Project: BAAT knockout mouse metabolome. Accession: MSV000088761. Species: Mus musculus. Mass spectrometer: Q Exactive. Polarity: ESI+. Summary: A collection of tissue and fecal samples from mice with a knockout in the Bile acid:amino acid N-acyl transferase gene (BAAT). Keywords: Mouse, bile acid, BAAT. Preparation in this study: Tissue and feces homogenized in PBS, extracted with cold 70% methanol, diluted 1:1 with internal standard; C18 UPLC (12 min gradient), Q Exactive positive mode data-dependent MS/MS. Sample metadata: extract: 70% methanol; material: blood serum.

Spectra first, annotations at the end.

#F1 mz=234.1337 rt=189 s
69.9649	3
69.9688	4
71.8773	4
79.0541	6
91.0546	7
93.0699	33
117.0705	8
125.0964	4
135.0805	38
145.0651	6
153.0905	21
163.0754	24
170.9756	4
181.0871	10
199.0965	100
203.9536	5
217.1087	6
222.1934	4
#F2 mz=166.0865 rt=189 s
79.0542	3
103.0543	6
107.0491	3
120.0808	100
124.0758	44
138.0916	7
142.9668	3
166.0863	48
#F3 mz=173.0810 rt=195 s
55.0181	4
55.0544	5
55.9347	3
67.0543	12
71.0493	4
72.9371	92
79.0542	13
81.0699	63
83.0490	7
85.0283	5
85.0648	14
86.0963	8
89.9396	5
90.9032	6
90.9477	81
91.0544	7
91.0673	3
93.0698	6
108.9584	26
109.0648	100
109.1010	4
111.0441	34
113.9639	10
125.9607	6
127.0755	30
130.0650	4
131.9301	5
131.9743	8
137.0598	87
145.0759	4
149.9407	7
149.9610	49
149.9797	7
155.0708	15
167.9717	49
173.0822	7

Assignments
F1 (234.1337): Ion C10H20NO5+, likely [M+NH4]+ of C10H16O5; structure open.
F2 (166.0865): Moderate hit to Phenylalanine, NC(Cc1ccccc1)C(=O)O; C9H11NO2 as [M+H]+. The formula is firmer than the structure.
F3 (173.0810): The ion is C8H13O4+.
